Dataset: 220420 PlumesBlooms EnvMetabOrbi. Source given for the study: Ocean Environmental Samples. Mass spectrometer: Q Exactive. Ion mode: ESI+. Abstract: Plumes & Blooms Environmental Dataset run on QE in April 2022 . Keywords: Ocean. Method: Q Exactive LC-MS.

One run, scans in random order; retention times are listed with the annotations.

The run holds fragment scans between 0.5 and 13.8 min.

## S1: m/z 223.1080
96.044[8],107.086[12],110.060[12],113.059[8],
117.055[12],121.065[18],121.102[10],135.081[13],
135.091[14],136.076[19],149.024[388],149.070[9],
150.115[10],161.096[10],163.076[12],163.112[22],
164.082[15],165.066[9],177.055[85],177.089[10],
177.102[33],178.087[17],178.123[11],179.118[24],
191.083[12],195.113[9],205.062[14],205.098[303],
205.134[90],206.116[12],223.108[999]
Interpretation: Ion formula C11H15N2O3+; adduct and structure open. Retention 2.1 min.
Peak formulas, by exact mass: 121.065: C8H9O+ loss of C3H6N2O2; 136.076: C8H10NO+ loss of C3H5NO2; 149.024: C8H5O3+ loss of C3H10N2; 177.055: C10H9O3+ loss of CH6N2; 177.102: C10H13N2O+ loss of CH2O2; 178.087: C10H12NO2+ loss of CH3NO; 179.118: C10H15N2O+ loss of CO2; 205.098: C11H13N2O2+ loss of H2O; 223.108: C11H15N2O3+ (precursor)

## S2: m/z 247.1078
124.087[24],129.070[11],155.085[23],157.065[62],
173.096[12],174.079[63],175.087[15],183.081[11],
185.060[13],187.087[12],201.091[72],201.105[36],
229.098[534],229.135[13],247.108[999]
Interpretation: Ion formula C13H15N2O3+; adduct and structure open. Retention 2.2 min.
Peak formulas, by exact mass: 155.085: C12H11+ loss of CH4N2O3; 157.065: C11H9O+ loss of C2H6N2O2; 174.079: C10H10N2O+•; 229.098: C13H13N2O2+ loss of H2O; 247.108: C13H15N2O3+ (precursor)

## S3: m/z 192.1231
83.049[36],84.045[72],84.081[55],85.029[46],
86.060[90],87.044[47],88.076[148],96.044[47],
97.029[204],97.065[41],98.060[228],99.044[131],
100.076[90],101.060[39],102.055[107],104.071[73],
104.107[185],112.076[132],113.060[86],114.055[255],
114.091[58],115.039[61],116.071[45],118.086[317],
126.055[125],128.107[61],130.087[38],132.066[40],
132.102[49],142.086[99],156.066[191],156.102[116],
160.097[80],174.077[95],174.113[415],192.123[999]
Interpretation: Likely formula C8H17NO4 ([M+H]+, ion C8H18NO4+). Retention 0.7 min.
Peak formulas, by exact mass: 83.049: C5H7O+ loss of C3H11NO3; 84.045: C4H6NO+ loss of C4H12O3; 84.081: C5H10N+ loss of C3H8O4; 85.029: C4H5O2+ loss of C4H13NO2; 86.060: C4H8NO+ loss of C4H10O3; 87.044: C4H7O2+ loss of C4H11NO2; 88.076: C4H10NO+ loss of C4H8O3; 96.044: C5H6NO+ loss of C3H12O3; 97.029: C5H5O2+ loss of C3H13NO2; 97.065: C6H9O+ loss of C2H9NO3; 98.060: C5H8NO+ loss of C3H10O3; 99.044: C5H7O2+ loss of C3H11NO2; 100.076: C5H10NO+ loss of C3H8O3; 101.060: C5H9O2+ loss of C3H9NO2; 102.055: C4H8NO2+ loss of C4H10O2; 104.071: C4H10NO2+ loss of C4H8O2; 104.107: C5H14NO+ loss of C3H4O3; 112.076: C6H10NO+ loss of C2H8O3; 113.060: C6H9O2+ loss of C2H9NO2; 114.055: C5H8NO2+ loss of C3H10O2; 114.091: C6H12NO+ loss of C2H6O3; 115.039: C5H7O3+ loss of C3H11NO; 116.071: C5H10NO2+ loss of C3H8O2; 118.086: C5H12NO2+ loss of C3H6O2; 126.055: C6H8NO2+ loss of C2H10O2; 128.107: C7H14NO+ loss of CH2O2 + H2O; 130.087: C6H12NO2+ loss of C2H6O2; 132.066: C5H10NO3+ loss of C3H8O; 132.102: C6H14NO2+ loss of C2H4O2; 142.086: C7H12NO2+ loss of CH6O2; 156.102: C8H14NO2+ loss of 2 H2O; 160.097: C7H14NO3+ loss of CH4O; 174.113: C8H16NO3+ loss of H2O; 192.123: C8H18NO4+ (precursor)

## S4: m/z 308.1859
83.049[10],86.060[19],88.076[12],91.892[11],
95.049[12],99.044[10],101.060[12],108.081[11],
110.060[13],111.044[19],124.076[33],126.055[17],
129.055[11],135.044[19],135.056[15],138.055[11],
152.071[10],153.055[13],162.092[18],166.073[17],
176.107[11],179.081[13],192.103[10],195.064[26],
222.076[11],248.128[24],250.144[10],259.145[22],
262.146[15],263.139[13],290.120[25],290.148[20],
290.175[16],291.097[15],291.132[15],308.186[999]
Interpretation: Ion formula C17H26NO4+; adduct and structure open. Retention 1.1 min.
Peak formulas, by exact mass: 83.049: C5H7O+; 86.060: C4H8NO+; 88.076: C4H10NO+; 95.049: C6H7O+; 99.044: C5H7O2+; 101.060: C5H9O2+; 108.081: C7H10N+; 110.060: C6H8NO+ loss of C11H18O3; 111.044: C6H7O2+ loss of C11H19NO2; 124.076: C7H10NO+ loss of C10H16O3; 126.055: C6H8NO2+ loss of C11H18O2; 129.055: C6H9O3+ loss of C11H17NO; 135.044: C8H7O2+ loss of C9H19NO2; 138.055: C7H8NO2+ loss of C10H18O2; 152.071: C8H10NO2+ loss of C9H16O2; 153.055: C8H9O3+ loss of C9H17NO; 162.092: C10H12NO+ loss of C7H14O3; 176.107: C11H14NO+ loss of C6H12O3; 192.103: C11H14NO2+ loss of C6H12O2; 222.076: C11H12NO4+ loss of C6H14; 248.128: C14H18NO3+ loss of C3H8O; 250.144: C14H20NO3+ loss of C3H6O; 290.175: C17H24NO3+ loss of H2O; 308.186: C17H26NO4+ (precursor)

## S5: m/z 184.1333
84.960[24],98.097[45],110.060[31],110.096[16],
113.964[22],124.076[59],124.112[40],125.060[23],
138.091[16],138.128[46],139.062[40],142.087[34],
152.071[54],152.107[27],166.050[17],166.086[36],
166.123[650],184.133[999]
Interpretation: Likely formula C10H17NO2 ([M+H]+, ion C10H18NO2+). Retention 1.1 min.
Peak formulas, by exact mass: 98.097: C6H12N+ loss of C4H6O2; 110.060: C6H8NO+ loss of C4H10O; 124.076: C7H10NO+ loss of C3H8O; 124.112: C8H14N+ loss of C2H4O2; 138.128: C9H16N+ loss of CH2O2; 142.087: C7H12NO2+ loss of C3H6; 152.107: C9H14NO+ loss of CH4O; 166.123: C10H16NO+ loss of H2O; 184.133: C10H18NO2+ (precursor)

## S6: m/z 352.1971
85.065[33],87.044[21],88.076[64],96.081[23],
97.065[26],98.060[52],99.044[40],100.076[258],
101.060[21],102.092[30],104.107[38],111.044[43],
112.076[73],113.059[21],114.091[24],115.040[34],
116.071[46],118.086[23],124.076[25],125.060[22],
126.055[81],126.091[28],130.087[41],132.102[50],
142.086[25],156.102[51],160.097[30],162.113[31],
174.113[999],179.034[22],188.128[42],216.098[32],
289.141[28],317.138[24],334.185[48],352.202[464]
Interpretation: Ion formula C15H30NO8+; adduct and structure open. Likely class: Organooxygen compounds. Retention 1.0 min.
Peak formulas, by exact mass: 88.076: C4H10NO+; 98.060: C5H8NO+; 99.044: C5H7O2+; 100.076: C5H10NO+; 111.044: C6H7O2+; 112.076: C6H10NO+; 116.071: C5H10NO2+; 126.055: C6H8NO2+; 130.087: C6H12NO2+; 132.102: C6H14NO2+; 156.102: C8H14NO2+ loss of C7H16O6; 174.113: C8H16NO3+ loss of C7H14O5; 188.128: C9H18NO3+ loss of C6H12O5

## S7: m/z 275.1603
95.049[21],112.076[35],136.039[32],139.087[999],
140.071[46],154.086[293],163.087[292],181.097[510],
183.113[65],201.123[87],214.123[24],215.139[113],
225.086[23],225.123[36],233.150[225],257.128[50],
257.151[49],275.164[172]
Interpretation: Ion formula C12H23N2O5+; adduct and structure open. Retention 1.8 min.
Peak formulas, by exact mass: 139.087: C7H11N2O+ loss of C5H12O4; 140.071: C7H10NO2+ loss of C5H13NO3; 154.086: C8H12NO2+ loss of C4H11NO3; 163.087: C9H11N2O+ loss of C3H12O4; 181.097: C9H13N2O2+ loss of C3H10O3; 183.113: C9H15N2O2+ loss of C3H8O3; 201.123: C9H17N2O3+ loss of C3H6O2; 215.139: C10H19N2O3+ loss of C2H4O2; 233.150: C10H21N2O4+ loss of C2H2O

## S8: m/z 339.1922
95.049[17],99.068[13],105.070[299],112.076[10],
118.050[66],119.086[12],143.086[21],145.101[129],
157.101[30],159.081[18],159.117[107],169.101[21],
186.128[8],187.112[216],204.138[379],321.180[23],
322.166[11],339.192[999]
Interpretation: Best formula C17H26N2O5 as [M+H]+; not identified further. Retention 1.1 min.
Peak formulas, by exact mass: 95.049: C6H7O+; 105.070: C8H9+; 118.050: C4H8NO3+; 143.086: C11H11+ loss of C6H16N2O5; 145.101: C11H13+ loss of C6H14N2O5; 157.101: C12H13+ loss of C5H14N2O5; 159.081: C11H11O+ loss of C6H16N2O4; 159.117: C12H15+ loss of C5H12N2O5; 169.101: C13H13+ loss of C4H14N2O5; 187.112: C13H15O+ loss of C4H12N2O4; 204.138: C13H18NO+ loss of C4H9NO4; 321.180: C17H25N2O4+ loss of H2O; 339.192: C17H27N2O5+ (precursor)

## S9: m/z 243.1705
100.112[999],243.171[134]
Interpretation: Likely formula C12H22N2O3 ([M+H]+, ion C12H23N2O3+). Retention 1.9 min.
Peak formulas, by exact mass: 100.112: C6H14N+ loss of C6H9NO3; 243.171: C12H23N2O3+ (precursor)

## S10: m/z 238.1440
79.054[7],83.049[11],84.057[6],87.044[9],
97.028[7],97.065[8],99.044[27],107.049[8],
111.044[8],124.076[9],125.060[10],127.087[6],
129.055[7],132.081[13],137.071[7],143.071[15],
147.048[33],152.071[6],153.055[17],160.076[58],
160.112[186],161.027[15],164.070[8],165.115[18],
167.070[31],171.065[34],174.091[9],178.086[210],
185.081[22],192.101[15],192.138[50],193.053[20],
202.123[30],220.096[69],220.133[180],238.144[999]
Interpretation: Likely formula C13H19NO3 ([M+H]+, ion C13H20NO3+). Retention 1.1 min.
Peak formulas, by exact mass: 83.049: C5H7O+ loss of C8H13NO2; 87.044: C4H7O2+ loss of C9H13NO; 99.044: C5H7O2+ loss of C8H13NO; 107.049: C7H7O+ loss of C6H13NO2; 124.076: C7H10NO+ loss of C6H10O2; 125.060: C7H9O2+ loss of C6H11NO; 132.081: C9H10N+ loss of C4H10O3; 143.071: C7H11O3+ loss of C6H9N; 153.055: C8H9O3+ loss of C5H11N; 160.076: C10H10NO+ loss of C3H10O2; 160.112: C11H14N+ loss of C2H6O3; 164.070: C9H10NO2+ loss of C4H10O; 167.070: C9H11O3+ loss of C4H9N; 174.091: C11H12NO+ loss of C2H8O2; 178.086: C10H12NO2+ loss of C3H8O; 192.101: C11H14NO2+ loss of C2H6O; 192.138: C12H18NO+ loss of CH2O2; 202.123: C13H16NO+ loss of 2 H2O; 220.133: C13H18NO2+ loss of H2O; 238.144: C13H20NO3+ (precursor)

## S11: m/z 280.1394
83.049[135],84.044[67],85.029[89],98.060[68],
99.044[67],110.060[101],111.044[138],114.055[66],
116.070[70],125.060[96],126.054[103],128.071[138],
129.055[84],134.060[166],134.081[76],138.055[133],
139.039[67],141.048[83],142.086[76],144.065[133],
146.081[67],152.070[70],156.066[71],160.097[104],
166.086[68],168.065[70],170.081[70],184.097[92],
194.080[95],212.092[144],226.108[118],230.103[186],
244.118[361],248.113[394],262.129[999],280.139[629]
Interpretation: Likely formula C11H21NO7 ([M+H]+, ion C11H22NO7+). Retention 0.7 min.
Peak formulas, by exact mass: 83.049: C5H7O+ loss of C6H15NO6; 84.044: C4H6NO+ loss of C7H16O6; 85.029: C4H5O2+ loss of C7H17NO5; 98.060: C5H8NO+ loss of C6H14O6; 99.044: C5H7O2+ loss of C6H15NO5; 110.060: C6H8NO+ loss of C5H14O6; 111.044: C6H7O2+ loss of C5H15NO5; 114.055: C5H8NO2+ loss of C6H14O5; 116.070: C5H10NO2+ loss of C6H12O5; 125.060: C7H9O2+ loss of C4H13NO5; 126.054: C6H8NO2+ loss of C5H14O5; 128.071: C6H10NO2+ loss of C5H12O5; 129.055: C6H9O3+ loss of C5H13NO4; 134.060: C8H8NO+ loss of C3H14O6; 134.081: C5H12NO3+ loss of C6H10O4; 138.055: C7H8NO2+ loss of C4H14O5; 139.039: C7H7O3+ loss of C4H15NO4; 142.086: C7H12NO2+ loss of C4H10O5; 144.065: C6H10NO3+ loss of C5H12O4; 146.081: C6H12NO3+ loss of C5H10O4; 152.070: C8H10NO2+ loss of C3H12O5; 160.097: C7H14NO3+ loss of C4H8O4; 166.086: C9H12NO2+ loss of C2H10O5; 168.065: C8H10NO3+ loss of C3H12O4; 170.081: C8H12NO3+ loss of C3H10O4; 184.097: C9H14NO3+ loss of C2H8O4; 212.092: C10H14NO4+ loss of CH8O3; 226.108: C11H16NO4+ loss of 3 H2O; 230.103: C10H16NO5+ loss of CH6O2; 244.118: C11H18NO5+ loss of 2 H2O; 248.113: C10H18NO6+ loss of CH4O; 262.129: C11H20NO6+ loss of H2O; 280.139: C11H22NO7+ (precursor)

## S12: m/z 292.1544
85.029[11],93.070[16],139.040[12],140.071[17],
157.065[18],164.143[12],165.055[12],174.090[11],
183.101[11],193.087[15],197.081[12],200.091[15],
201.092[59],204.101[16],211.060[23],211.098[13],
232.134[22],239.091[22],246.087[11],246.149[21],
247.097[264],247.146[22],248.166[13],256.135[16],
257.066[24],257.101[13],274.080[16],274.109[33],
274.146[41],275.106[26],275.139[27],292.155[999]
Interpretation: Ion formula C16H22NO4+; adduct and structure open. Retention 2.2 min.
Peak formulas, by exact mass: 85.029: C4H5O2+; 93.070: C7H9+ loss of C9H13NO4; 139.040: C7H7O3+ loss of C9H15NO; 140.071: C7H10NO2+ loss of C9H12O2; 157.065: C11H9O+ loss of C5H13NO3; 164.143: C11H18N+ loss of C5H4O4; 165.055: C9H9O3+ loss of C7H13NO; 193.087: C11H13O3+ loss of C5H9NO; 197.081: C10H13O4+ loss of C6H9N; 201.092: C13H13O2+ loss of C3H9NO2; 204.101: C12H14NO2+ loss of C4H8O2; 232.134: C14H18NO2+ loss of C2H4O2; 246.149: C15H20NO2+ loss of CH2O2; 247.097: C14H15O4+ loss of C2H7N; 248.166: C15H22NO2+ loss of CO2; 292.155: C16H22NO4+ (precursor)

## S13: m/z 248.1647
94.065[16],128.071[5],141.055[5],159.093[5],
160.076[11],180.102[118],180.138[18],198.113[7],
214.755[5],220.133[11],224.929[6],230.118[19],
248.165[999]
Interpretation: Ion formula C15H22NO2+; adduct and structure open. Retention 1.6 min.
Peak formulas, by exact mass: 94.065: C6H8N+ loss of C9H14O2; 128.071: C6H10NO2+ loss of C9H12; 160.076: C10H10NO+ loss of C5H12O; 180.102: C10H14NO2+ loss of C5H8; 180.138: C11H18NO+ loss of C4H4O; 220.133: C13H18NO2+ loss of C2H4; 248.165: C15H22NO2+ (precursor)

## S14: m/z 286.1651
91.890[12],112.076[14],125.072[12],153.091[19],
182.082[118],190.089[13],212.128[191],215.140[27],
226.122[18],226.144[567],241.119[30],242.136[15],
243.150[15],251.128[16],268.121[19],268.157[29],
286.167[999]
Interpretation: Ion formula C14H24NO5+; adduct and structure open. Retention 1.2 min.
Peak formulas, by exact mass: 182.082: C9H12NO3+ loss of C5H12O2; 212.128: C11H18NO3+ loss of C3H6O2; 226.144: C12H20NO3+ loss of C2H4O2; 286.167: C14H24NO5+ (precursor)

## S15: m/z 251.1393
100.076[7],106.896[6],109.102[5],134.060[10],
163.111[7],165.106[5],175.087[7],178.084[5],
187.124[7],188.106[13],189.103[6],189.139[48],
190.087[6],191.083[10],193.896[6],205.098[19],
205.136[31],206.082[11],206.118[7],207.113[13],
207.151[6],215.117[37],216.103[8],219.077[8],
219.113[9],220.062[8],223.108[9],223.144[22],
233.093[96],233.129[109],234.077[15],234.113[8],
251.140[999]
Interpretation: Ion formula C13H19N2O3+; adduct and structure open. Retention 2.1 min.
Peak formulas, by exact mass: 100.076: C5H10NO+ loss of C8H9NO2; 109.102: C8H13+ loss of C5H6N2O3; 134.060: C8H8NO+ loss of C5H11NO2; 163.111: C11H15O+ loss of C2H4N2O2; 175.087: C10H11N2O+ loss of C3H8O2; 187.124: C12H15N2+ loss of CH2O2 + H2O; 189.103: C11H13N2O+ loss of C2H6O2; 189.139: C12H17N2+ loss of CH2O3; 190.087: C11H12NO2+ loss of C2H7NO; 191.083: C10H11N2O2+ loss of C3H8O; 205.098: C11H13N2O2+ loss of C2H6O; 206.082: C11H12NO3+ loss of C2H7N; 206.118: C12H16NO2+ loss of CH3NO; 207.113: C11H15N2O2+ loss of C2H4O; 215.117: C13H15N2O+ loss of 2 H2O; 216.103: C13H14NO2+ loss of H2O + NH3; 219.113: C12H15N2O2+ loss of CH4O; 223.108: C11H15N2O3+ loss of C2H4; 223.144: C12H19N2O2+ loss of CO; 233.129: C13H17N2O2+ loss of H2O; 234.113: C13H16NO3+ loss of NH3; 251.140: C13H19N2O3+ (precursor)

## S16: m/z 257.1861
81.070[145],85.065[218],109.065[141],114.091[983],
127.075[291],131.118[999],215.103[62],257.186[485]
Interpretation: Tentative composition C13H25N2O3+. Retention 2.0 min.
Peak formulas, by exact mass: 81.070: C6H9+ loss of C7H16N2O3; 85.065: C5H9O+ loss of C8H16N2O2; 109.065: C7H9O+ loss of C6H16N2O2; 114.091: C6H12NO+ loss of C7H13NO2; 127.075: C7H11O2+ loss of C6H14N2O; 131.118: C6H15N2O+ loss of C7H10O2; 257.186: C13H25N2O3+ (precursor)

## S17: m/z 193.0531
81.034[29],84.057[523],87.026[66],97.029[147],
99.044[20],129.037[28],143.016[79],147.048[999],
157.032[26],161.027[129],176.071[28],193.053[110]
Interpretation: Likely formula C7H12O4S ([M+H]+, ion C7H13O4S+). Retention 1.1 min.
Peak formulas, by exact mass: 87.026: C4H7S+ loss of C3H6O4; 97.029: C5H5O2+ loss of C2H8O2S; 143.016: C6H7O2S+ loss of CH6O2; 147.048: C6H11O2S+ loss of CH2O2; 161.027: C6H9O3S+ loss of CH4O; 193.053: C7H13O4S+ (precursor)

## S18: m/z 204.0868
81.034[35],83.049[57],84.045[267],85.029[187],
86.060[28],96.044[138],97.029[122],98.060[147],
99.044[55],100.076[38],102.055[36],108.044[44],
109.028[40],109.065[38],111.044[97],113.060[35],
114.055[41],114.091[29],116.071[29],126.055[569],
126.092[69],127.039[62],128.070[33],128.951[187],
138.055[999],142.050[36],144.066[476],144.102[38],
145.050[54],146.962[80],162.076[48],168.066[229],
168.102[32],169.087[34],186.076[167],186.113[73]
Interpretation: Ion formula C8H14NO5+; adduct and structure open. Retention 0.7 min.
Peak formulas, by exact mass: 83.049: C5H7O+ loss of C3H7NO4; 84.045: C4H6NO+ loss of C4H8O4; 85.029: C4H5O2+ loss of C4H9NO3; 96.044: C5H6NO+ loss of C3H8O4; 97.029: C5H5O2+ loss of C3H9NO3; 98.060: C5H8NO+ loss of C3H6O4; 99.044: C5H7O2+ loss of C3H7NO3; 108.044: C6H6NO+ loss of C2H8O4; 111.044: C6H7O2+ loss of C2H7NO3; 114.055: C5H8NO2+ loss of C3H6O3; 126.055: C6H8NO2+ loss of C2H6O3; 126.092: C7H12NO+ loss of CH2O4; 127.039: C6H7O3+ loss of C2H7NO2; 138.055: C7H8NO2+ loss of CH6O3; 144.066: C6H10NO3+ loss of C2H4O2; 145.050: C6H9O4+ loss of C2H5NO; 162.076: C6H12NO4+ loss of C2H2O; 168.066: C8H10NO3+ loss of 2 H2O; 186.076: C8H12NO4+ loss of H2O
